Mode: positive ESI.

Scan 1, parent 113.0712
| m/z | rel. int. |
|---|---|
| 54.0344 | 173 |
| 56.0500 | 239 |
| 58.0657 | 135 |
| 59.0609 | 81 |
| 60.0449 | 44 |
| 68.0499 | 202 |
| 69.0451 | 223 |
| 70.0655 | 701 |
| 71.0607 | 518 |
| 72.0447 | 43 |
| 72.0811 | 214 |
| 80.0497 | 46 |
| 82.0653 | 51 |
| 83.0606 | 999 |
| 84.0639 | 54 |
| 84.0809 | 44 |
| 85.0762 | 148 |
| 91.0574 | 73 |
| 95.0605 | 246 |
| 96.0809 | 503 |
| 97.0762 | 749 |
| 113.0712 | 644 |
Composition C5H9N2O+; not identified further. tR 525 s.
Fragment ions: 113.0712 precursor; 95.0605 C5H7N2+; 85.0762 C4H9N2+; 83.0606 C4H7N2+; 72.0447 C3H6NO+; 71.0607 C3H7N2+; 70.0655 C4H8N+; 69.0451 C3H5N2+; 68.0499 C4H6N+; 60.0449 C2H6NO+; 59.0609 C2H7N2+; 58.0657 C3H8N+; 56.0500 C3H6N+; 54.0344 C3H4N+

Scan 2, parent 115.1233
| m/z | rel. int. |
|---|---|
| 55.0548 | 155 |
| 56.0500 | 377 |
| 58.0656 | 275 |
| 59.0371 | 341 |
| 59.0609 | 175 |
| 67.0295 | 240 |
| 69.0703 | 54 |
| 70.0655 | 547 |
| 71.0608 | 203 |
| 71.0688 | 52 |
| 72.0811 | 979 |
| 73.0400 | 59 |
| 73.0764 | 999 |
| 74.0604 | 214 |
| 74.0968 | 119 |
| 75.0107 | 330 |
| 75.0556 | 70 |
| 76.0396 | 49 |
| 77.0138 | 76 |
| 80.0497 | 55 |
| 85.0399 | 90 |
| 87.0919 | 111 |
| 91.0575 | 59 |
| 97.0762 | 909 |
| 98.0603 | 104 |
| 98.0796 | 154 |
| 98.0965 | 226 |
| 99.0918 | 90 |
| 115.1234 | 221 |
Ion C6H15N2+, likely [M+H]+ of C6H14N2; structure open. tR 554 s.
Fragment ions: 115.1234 precursor; 99.0918 C5H11N2+; 98.0965 C6H12N+; 87.0919 C4H11N2+; 74.0968 C4H12N+; 73.0764 C3H9N2+; 72.0811 C4H10N+; 71.0608 C3H7N2+; 70.0655 C4H8N+; 69.0703 C5H9+; 59.0609 C2H7N2+; 58.0656 C3H8N+; 56.0500 C3H6N+; 55.0548 C4H7+

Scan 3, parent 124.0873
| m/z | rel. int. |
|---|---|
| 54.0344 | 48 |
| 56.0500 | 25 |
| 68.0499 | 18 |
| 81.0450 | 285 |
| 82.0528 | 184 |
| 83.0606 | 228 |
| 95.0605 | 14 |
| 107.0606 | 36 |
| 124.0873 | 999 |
Composition C6H10N3+; not identified further. tR 529 s.
Fragment ions: 124.0873 precursor; 107.0606 C6H7N2+; 95.0605 C5H7N2+; 83.0606 C4H7N2+; 81.0450 C4H5N2+; 68.0499 C4H6N+; 56.0500 C3H6N+; 54.0344 C3H4N+

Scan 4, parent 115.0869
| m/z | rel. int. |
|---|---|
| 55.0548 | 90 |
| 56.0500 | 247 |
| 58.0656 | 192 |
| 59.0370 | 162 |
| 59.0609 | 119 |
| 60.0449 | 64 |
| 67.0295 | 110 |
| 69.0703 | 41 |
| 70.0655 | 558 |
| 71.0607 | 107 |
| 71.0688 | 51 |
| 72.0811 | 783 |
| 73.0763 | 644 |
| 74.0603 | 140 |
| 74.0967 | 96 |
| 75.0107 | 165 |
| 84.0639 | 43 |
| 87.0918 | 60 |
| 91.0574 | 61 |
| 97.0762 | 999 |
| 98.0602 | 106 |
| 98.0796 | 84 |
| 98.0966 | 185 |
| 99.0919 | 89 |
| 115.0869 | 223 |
Ion C5H11N2O+, likely [M+H]+ of C5H10N2O; structure open. tR 534 s.
Fragment ions: 115.0869 precursor; 98.0602 C5H8NO+; 97.0762 C5H9N2+; 87.0918 C4H11N2+; 74.0603 C3H8NO+; 73.0763 C3H9N2+; 72.0811 C4H10N+; 71.0607 C3H7N2+; 70.0655 C4H8N+; 67.0295 C3H3N2+; 60.0449 C2H6NO+; 59.0609 C2H7N2+; 58.0656 C3H8N+; 56.0500 C3H6N+; 55.0548 C4H7+

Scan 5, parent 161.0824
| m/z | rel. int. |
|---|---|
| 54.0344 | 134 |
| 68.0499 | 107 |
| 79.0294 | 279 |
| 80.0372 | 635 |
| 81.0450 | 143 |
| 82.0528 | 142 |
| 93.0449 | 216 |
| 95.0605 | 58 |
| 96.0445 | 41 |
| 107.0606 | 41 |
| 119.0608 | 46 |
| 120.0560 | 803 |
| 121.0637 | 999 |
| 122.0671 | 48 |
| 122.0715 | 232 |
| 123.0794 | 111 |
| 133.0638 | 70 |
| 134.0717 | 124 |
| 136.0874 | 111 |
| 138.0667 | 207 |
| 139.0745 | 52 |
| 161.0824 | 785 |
Level 3: related to the [M+H-H2O]+ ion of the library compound, CCc1noc(C2CN=CNC2)n1, with -H2 (-2.0157 Da). (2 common, 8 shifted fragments) That gives C8H9N4+. The scaffold is a hypothesis. tR 554 s.
Fragment ions: 161.0824 precursor; 134.0717 C7H8N3+; 122.0715 C6H8N3+; 121.0637 C6H7N3+•; 120.0560 C6H6N3+; 119.0608 C7H7N2+; 95.0605 C5H7N2+; 93.0449 C5H5N2+; 81.0450 C4H5N2+; 80.0372 C4H4N2+•; 79.0294 C4H3N2+; 54.0344 C3H4N+

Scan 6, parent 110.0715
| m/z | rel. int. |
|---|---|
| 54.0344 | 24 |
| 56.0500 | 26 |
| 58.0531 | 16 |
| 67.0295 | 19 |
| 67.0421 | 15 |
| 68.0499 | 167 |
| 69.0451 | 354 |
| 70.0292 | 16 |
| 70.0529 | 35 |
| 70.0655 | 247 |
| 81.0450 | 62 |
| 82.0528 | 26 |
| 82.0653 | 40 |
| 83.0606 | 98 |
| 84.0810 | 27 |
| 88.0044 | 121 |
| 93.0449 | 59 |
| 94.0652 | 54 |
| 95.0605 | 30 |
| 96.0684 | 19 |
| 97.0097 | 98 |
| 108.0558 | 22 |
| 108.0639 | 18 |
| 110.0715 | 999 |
Composition C5H8N3+; not identified further. tR 525 s.
Fragment ions: 110.0715 precursor; 93.0449 C5H5N2+; 83.0606 C4H7N2+; 81.0450 C4H5N2+; 70.0655 C4H8N+; 69.0451 C3H5N2+; 68.0499 C4H6N+; 67.0295 C3H3N2+; 56.0500 C3H6N+; 54.0344 C3H4N+

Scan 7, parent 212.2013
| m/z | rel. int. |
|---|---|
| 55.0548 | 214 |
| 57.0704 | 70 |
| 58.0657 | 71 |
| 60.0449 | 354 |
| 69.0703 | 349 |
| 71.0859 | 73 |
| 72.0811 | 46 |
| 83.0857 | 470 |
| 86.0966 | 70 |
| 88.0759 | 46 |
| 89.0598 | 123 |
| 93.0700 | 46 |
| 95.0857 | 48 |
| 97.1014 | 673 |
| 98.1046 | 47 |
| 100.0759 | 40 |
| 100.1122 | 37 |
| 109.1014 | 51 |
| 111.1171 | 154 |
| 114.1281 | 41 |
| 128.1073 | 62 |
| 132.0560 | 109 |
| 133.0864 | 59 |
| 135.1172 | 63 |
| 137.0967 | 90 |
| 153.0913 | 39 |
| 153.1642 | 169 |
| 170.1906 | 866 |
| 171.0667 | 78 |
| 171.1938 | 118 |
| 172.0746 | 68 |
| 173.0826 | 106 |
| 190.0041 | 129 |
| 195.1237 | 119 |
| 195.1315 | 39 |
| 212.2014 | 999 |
Composition C13H26NO+; not identified further. tR 577 s.
Fragment ions: 212.2014 precursor; 170.1906 C11H24N+; 153.1642 C11H21+; 135.1172 C10H15+; 128.1073 C7H14NO+; 114.1281 C7H16N+; 111.1171 C8H15+; 109.1014 C8H13+; 100.1122 C6H14N+; 100.0759 C5H10NO+; 97.1014 C7H13+; 95.0857 C7H11+; 93.0700 C7H9+; 88.0759 C4H10NO+; 86.0966 C5H12N+; 83.0857 C6H11+; 72.0811 C4H10N+; 71.0859 C5H11+; 69.0703 C5H9+; 60.0449 C2H6NO+; 58.0657 C3H8N+; 57.0704 C4H9+; 55.0548 C4H7+

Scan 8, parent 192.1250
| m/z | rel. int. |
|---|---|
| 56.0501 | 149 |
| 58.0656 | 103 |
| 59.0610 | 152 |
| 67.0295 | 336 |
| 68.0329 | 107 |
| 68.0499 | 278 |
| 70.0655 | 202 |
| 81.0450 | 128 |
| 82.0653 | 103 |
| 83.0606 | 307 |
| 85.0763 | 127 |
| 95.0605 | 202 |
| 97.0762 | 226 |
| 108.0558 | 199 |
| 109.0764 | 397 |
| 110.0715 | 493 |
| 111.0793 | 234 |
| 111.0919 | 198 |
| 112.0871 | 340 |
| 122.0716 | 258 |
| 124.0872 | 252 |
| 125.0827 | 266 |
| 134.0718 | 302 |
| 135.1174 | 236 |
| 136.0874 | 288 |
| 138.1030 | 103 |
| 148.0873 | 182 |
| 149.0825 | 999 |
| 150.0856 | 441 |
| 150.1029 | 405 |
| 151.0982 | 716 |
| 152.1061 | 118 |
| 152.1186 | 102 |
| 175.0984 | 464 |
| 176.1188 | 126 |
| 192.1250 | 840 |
Composition C9H14N5+; not identified further. tR 527 s.
Fragment ions: 192.1250 precursor; 175.0984 C9H11N4+; 152.1186 C8H14N3+; 151.0982 C7H11N4+; 150.1029 C8H12N3+; 149.0825 C7H9N4+; 148.0873 C8H10N3+; 138.1030 C7H12N3+; 136.0874 C7H10N3+; 134.0718 C7H8N3+; 125.0827 C5H9N4+; 124.0872 C6H10N3+; 122.0716 C6H8N3+; 112.0871 C5H10N3+; 111.0919 C6H11N2+; 110.0715 C5H8N3+; 109.0764 C6H9N2+; 108.0558 C5H6N3+; 97.0762 C5H9N2+; 95.0605 C5H7N2+; 85.0763 C4H9N2+; 83.0606 C4H7N2+; 82.0653 C5H8N+; 81.0450 C4H5N2+; 70.0655 C4H8N+; 68.0499 C4H6N+; 67.0295 C3H3N2+; 59.0610 C2H7N2+; 58.0656 C3H8N+; 56.0501 C3H6N+

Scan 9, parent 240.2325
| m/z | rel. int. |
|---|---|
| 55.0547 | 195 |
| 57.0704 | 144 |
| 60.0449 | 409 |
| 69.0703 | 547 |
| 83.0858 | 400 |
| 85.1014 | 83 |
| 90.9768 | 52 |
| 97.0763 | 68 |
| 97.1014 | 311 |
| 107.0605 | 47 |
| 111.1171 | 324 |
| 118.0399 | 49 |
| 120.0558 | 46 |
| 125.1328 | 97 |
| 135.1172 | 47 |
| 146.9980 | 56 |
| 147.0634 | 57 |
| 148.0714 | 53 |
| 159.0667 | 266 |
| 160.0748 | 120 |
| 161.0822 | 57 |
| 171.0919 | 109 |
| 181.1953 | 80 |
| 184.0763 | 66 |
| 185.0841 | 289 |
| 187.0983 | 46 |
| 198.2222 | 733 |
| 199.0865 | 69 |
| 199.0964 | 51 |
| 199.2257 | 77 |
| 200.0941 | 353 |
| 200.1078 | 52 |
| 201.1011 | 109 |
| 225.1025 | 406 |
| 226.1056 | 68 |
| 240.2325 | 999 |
Composition C15H30NO+; not identified further. tR 576 s.
Fragment ions: 240.2325 precursor; 198.2222 C13H28N+; 181.1953 C13H25+; 125.1328 C9H17+; 111.1171 C8H15+; 97.1014 C7H13+; 85.1014 C6H13+; 83.0858 C6H11+; 69.0703 C5H9+; 60.0449 C2H6NO+; 57.0704 C4H9+; 55.0547 C4H7+

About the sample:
Sample origin: Rattus norvegicus
Acquired on: Q Exactive
Sex: male
Data set: Nicotine Feeding Response Metabolomics
